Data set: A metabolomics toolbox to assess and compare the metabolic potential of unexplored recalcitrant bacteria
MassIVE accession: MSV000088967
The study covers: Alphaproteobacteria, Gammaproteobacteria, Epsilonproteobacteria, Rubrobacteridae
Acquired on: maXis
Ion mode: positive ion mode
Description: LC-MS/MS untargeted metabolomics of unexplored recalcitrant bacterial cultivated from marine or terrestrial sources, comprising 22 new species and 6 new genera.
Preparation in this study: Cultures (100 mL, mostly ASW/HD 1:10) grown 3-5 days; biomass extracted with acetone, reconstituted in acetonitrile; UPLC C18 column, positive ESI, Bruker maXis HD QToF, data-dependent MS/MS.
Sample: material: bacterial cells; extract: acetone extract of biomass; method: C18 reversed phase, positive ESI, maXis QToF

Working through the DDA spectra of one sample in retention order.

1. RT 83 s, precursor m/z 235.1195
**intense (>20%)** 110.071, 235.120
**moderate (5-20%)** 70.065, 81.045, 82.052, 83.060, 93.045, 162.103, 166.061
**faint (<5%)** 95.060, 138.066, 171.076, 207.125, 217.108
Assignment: [M+H]+ of Cyclo(his-pro) (C11H14N4O2); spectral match. O=C1NC(Cc2cnc[nH]2)C(=O)N2CCCC12 Isomers are not excluded. Class: Carboxylic acids and derivatives.
Annotated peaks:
70.065 C4H8N+
81.045 C4H5N2+
83.060 C4H7N2+
93.045 C5H5N2+
95.060 C5H7N2+
110.071 C5H8N3+
138.066 C6H8N3O+
162.103 C9H12N3+
166.061 C7H8N3O2+
207.125 C10H15N4O+
217.108 C11H13N4O+
235.120 precursor

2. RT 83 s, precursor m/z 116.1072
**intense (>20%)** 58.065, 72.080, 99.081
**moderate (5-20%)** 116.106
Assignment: The ion is C6H14NO+.
Annotated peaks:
58.065 C3H8N+
72.080 C4H10N+
99.081 C6H11O+
116.106 precursor

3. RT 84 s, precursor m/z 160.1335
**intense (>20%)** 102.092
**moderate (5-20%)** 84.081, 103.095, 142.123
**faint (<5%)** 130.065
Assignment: The ion is C8H18NO2+.
Annotated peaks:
84.081 C5H10N+
102.092 C5H12NO+
142.123 C8H16NO+

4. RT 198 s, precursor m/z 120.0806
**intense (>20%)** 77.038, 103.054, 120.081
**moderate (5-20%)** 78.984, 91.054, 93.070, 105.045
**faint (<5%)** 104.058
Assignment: The ion is C8H10N+. Possibly formed in the source.
Annotated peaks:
77.038 C6H5+
91.054 C7H7+
93.070 C7H9+
103.054 C8H7+
120.081 precursor

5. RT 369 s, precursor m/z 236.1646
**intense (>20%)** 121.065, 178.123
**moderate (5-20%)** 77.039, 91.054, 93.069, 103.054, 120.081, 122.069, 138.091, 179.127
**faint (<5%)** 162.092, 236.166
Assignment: C14H22NO2+; most likely C14H21NO2 as [M+H]+. No structure assigned.
Annotated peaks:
77.039 C6H5+
91.054 C7H7+
93.069 C7H9+
103.054 C8H7+
120.081 C8H10N+
121.065 C8H9O+
138.091 C8H12NO+
162.092 C10H12NO+
178.123 C11H16NO+
236.166 precursor

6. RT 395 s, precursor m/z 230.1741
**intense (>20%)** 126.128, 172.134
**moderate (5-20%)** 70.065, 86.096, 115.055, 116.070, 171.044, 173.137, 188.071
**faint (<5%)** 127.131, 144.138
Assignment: C12H24NO3+; most likely C12H23NO3 as [M+H]+. No structure assigned.
Possible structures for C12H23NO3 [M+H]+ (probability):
4-methyl-2-[(2-methyl-4-oxopentan-2-yl)amino]pentanoic acid, CC(=O)CC(C)(C)NC(CC(C)C)C(=O)O: 8%
CCC(C)C(NC(C)(C)CC(C)=O)C(=O)O (in silico): 5%
not listed: 87%
Annotated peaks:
70.065 C4H8N+
86.096 C5H12N+
115.055 C9H7+
116.070 C5H10NO2+
126.128 C8H16N+
172.134 C9H18NO2+

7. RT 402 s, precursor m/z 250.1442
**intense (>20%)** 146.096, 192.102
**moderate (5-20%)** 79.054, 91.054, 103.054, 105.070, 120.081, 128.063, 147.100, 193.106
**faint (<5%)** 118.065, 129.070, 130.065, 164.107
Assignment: The ion is C14H20NO3+. Class: Carboxylic acids and derivatives.
Annotated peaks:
79.054 C6H7+
91.054 C7H7+
103.054 C8H7+
105.070 C8H9+
120.081 C8H10N+
146.096 C10H12N+
164.107 C10H14NO+
192.102 C11H14NO2+

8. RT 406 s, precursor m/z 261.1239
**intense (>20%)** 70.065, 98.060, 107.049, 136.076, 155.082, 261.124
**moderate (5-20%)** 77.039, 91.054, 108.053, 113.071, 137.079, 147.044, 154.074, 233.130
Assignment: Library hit: cyclo(tyrosyl-prolyl); C14H16N2O3; [M+H]+; O=C1C(Cc2ccc(O)cc2)N=C(O)C2CCCN12.
Annotated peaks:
70.065 C4H8N+ pyrrolinium (proline/pyrrolidine immonium)
98.060 C5H8NO+
107.049 C7H7O+ hydroxybenzyl
113.071 C5H9N2O+
136.076 C8H10NO+ tyrosine immonium
147.044 C9H7O2+
155.082 C7H11N2O2+
233.130 C13H17N2O2+
261.124 precursor

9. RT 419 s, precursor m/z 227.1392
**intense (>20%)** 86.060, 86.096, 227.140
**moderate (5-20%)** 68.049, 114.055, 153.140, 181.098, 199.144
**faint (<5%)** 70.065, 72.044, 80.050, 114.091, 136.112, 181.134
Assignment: [M+H]+, C11H18N2O3, CC(C)CC1NC(=O)C2CC(O)CN2C1=O, cyclo(L-Leu-L-4-Hyp) [level 2] No standard was run, so an isomer is possible.
Annotated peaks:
68.049 C4H6N+
70.065 C4H8N+
72.044 C3H6NO+
80.050 C5H6N+
86.060 C4H8NO+
86.096 C5H12N+
114.055 C5H8NO2+
114.091 C6H12NO+
136.112 C9H14N+
153.140 C9H17N2+
181.134 C10H17N2O+
199.144 C10H19N2O2+
227.140 precursor

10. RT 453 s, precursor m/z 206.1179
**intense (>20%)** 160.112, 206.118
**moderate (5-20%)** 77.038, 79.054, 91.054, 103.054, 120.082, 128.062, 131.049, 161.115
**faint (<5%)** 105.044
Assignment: C12H16NO2+; most likely C12H15NO2 as [M+H]+. No structure assigned. Class: Carboxylic acids and derivatives.
Possible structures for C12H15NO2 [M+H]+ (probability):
3-phenyl-2-(prop-2-enylamino)propanoic acid, C=CCNC(Cc1ccccc1)C(=O)O: 7%
3-phenyl-2-(prop-1-en-2-ylamino)propanoic acid, C=C(C)NC(Cc1ccccc1)C(=O)O: 6%
not listed: 87%
Annotated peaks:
77.038 C6H5+
79.054 C6H7+
91.054 C7H7+
103.054 C8H7+
120.082 C8H10N+
131.049 C9H7O+
160.112 C11H14N+
206.118 precursor

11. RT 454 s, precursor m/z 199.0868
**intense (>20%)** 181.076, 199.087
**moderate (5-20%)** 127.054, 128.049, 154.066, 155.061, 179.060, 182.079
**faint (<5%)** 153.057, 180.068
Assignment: C12H11N2O+; most likely C12H10N2O as [M+H]+. No structure assigned.
Possible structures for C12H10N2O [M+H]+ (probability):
OCc1nccc2c1[nH]c1ccccc12: 19%
9H-pyrido[3,4-b]indol-3-ylmethanol, OCc1cc2c(cn1)[nH]c1ccccc12: 12%
not listed: 69%
Annotated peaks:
127.054 C10H7+
128.049 C9H6N+
154.066 C11H8N+
155.061 C10H7N2+
181.076 C12H9N2+
199.087 precursor

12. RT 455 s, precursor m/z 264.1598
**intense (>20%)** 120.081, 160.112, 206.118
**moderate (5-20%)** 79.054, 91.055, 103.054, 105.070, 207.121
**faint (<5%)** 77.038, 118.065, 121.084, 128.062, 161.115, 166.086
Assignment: C15H22NO3+; most likely C15H21NO3 as [M+H]+. No structure assigned.
Possible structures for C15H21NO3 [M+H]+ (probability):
CC(=O)CC(C)(C)NC(Cc1ccccc1)C(=O)O (in silico): 11%
not listed: 89%
Annotated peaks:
79.054 C6H7+
91.055 C7H7+
103.054 C8H7+
105.070 C8H9+
120.081 C8H10N+
160.112 C11H14N+
206.118 C12H16NO2+

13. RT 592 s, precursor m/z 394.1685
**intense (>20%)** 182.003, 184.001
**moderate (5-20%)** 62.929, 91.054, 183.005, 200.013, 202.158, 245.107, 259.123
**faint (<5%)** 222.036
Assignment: Unassigned.

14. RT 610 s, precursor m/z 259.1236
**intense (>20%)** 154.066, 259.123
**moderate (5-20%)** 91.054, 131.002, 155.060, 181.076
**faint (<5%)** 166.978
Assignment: C18H15N2+; most likely C18H14N2 as [M+H]+. No structure assigned.
Possible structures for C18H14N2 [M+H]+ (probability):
1-benzyl-9H-pyrido[3,4-b]indole, c1ccc(Cc2nccc3c2[nH]c2ccccc23)cc1: 25%
Marinoquinoline C, c1ccc(Cc2nc3ccccc3c3cc[nH]c23)cc1: 8%
not listed: 67%
Annotated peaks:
91.054 C7H7+
154.066 C11H8N+
155.060 C10H7N2+
181.076 C12H9N2+
259.123 precursor

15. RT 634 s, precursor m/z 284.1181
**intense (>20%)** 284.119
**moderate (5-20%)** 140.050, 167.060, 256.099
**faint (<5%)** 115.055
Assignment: C19H14N3+; most likely C19H13N3 as [M+H]+. No structure assigned.
Possible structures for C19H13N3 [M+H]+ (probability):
Eudistomin U, c1ccc2c(-c3nccc4c3[nH]c3ccccc34)c[nH]c2c1: 41%
Marinoquinoline E, c1ccc2c(c1)nc(-c1c[nH]c3ccccc13)c1[nH]ccc12: 11%
4-(1H-indol-2-yl)-3H-pyrrolo[2,3-c]quinoline, c1ccc2[nH]c(-c3nc4ccccc4c4cc[nH]c34)cc2c1: 4%
2-(1H-indol-3-yl)-1H-perimidine, c1cc2c3c(cccc3c1)NC(c1c[nH]c3ccccc13)=N2: 4%
not listed: 40%
Annotated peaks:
115.055 C9H7+
140.050 C10H6N+
167.060 C11H7N2+
284.119 precursor

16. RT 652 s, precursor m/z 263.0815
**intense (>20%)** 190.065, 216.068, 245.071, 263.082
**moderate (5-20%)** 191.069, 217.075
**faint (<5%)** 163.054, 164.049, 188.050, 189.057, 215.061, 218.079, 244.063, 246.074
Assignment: C16H11N2O2+; most likely C16H10N2O2 as [M+H]+. No structure assigned.
Possible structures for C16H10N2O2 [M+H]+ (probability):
5,8-dihydroquinolino[3,4-c]quinoline-6,7-dione, O=c1[nH]c2ccccc2c2c1c(=O)[nH]c1ccccc12: 14%
6H-indolo[2,3-b]quinoline-4-carboxylic acid, O=C(O)c1cccc2cc3c(nc12)[nH]c1ccccc13: 8%
5H-indolo[3,2-b]quinoline-11-carboxylic acid, O=C(O)c1c2nc3ccccc3c-2[nH]c2ccccc12: 6%
not listed: 72%
Annotated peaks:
163.054 C13H7+
190.065 C14H8N+
245.071 C16H9N2O+
263.082 precursor

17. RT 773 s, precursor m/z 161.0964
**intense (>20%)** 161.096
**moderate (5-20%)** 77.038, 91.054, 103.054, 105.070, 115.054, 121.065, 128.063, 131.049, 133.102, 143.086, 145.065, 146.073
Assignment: The ion is C11H13O+.
Annotated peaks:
77.038 C6H5+
91.054 C7H7+
103.054 C8H7+
105.070 C8H9+
115.054 C9H7+
121.065 C8H9O+
131.049 C9H7O+
133.102 C10H13+
143.086 C11H11+
145.065 C10H9O+
161.096 precursor

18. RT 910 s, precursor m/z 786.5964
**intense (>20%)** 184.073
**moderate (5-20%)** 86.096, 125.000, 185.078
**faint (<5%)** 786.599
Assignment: The ion is C44H85NO8P+. Class: Glycerophospholipids.
Annotated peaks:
86.096 C5H12N+
125.000 C2H6O4P+
184.073 C5H15NO4P+
786.599 precursor

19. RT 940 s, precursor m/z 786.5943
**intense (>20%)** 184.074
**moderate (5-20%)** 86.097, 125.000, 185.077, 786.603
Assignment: The ion is C44H85NO8P+.
Annotated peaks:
86.097 C5H12N+
125.000 C2H6O4P+
786.603 precursor

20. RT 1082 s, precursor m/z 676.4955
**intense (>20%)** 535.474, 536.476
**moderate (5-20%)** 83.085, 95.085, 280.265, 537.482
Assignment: C36H71NO8P+; most likely C36H70NO8P as [M+H]+. No structure assigned. Class: Glycerophospholipids.
Annotated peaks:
83.085 C6H11+
95.085 C7H11+
280.265 C18H34NO+
535.474 C34H63O4+

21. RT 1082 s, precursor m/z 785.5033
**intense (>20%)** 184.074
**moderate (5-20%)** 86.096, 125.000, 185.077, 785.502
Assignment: No confident match or formula.

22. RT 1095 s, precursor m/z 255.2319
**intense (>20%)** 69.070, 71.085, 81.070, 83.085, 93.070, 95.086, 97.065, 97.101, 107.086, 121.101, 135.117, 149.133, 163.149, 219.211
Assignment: The ion is C16H31O2+. Class: Fatty Acyls.
Annotated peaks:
69.070 C5H9+
71.085 C5H11+
81.070 C6H9+
83.085 C6H11+
93.070 C7H9+
95.086 C7H11+
97.065 C6H9O+
97.101 C7H13+
107.086 C8H11+
121.101 C9H13+
135.117 C10H15+
219.211 C16H27+

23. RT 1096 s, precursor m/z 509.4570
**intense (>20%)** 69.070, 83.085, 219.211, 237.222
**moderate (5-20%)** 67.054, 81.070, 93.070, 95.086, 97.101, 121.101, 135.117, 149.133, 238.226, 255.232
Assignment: The ion is C32H61O4+. Class: Fatty Acyls.
Annotated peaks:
67.054 C5H7+
69.070 C5H9+
81.070 C6H9+
83.085 C6H11+
93.070 C7H9+
95.086 C7H11+
97.101 C7H13+
121.101 C9H13+
135.117 C10H15+
149.133 C11H17+
219.211 C16H27+
237.222 C16H29O+
255.232 C16H31O2+

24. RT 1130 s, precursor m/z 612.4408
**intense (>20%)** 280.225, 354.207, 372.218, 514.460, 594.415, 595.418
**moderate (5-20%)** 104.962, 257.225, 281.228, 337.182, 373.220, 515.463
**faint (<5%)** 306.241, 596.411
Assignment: Level 4: C33H59N5O4 | [M+Na]+.
Annotated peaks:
337.182 C14H26N4NaO4+
372.218 C22H30NO4+
596.411 C32H55N5NaO4+

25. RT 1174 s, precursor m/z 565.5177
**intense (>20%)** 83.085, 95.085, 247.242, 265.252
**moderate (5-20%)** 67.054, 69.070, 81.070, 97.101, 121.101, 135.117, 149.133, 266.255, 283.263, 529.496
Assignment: The ion is C36H69O4+. Class: Fatty Acyls.
Annotated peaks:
67.054 C5H7+
69.070 C5H9+
81.070 C6H9+
83.085 C6H11+
95.085 C7H11+
97.101 C7H13+
121.101 C9H13+
135.117 C10H15+
149.133 C11H17+
247.242 C18H31+
265.252 C18H33O+
283.263 C18H35O2+
529.496 C36H65O2+

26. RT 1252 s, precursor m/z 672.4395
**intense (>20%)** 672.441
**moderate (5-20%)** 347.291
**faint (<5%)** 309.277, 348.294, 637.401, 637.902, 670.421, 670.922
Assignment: Unassigned.

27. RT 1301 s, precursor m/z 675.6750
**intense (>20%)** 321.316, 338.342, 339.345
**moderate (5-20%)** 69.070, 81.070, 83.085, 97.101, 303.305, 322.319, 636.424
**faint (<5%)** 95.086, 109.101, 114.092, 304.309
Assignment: The ion is C44H87N2O2+. Class: Fatty Acyls.
Annotated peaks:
69.070 C5H9+
81.070 C6H9+
83.085 C6H11+
97.101 C7H13+
303.305 C22H39+
321.316 C22H41O+
338.342 C22H44NO+
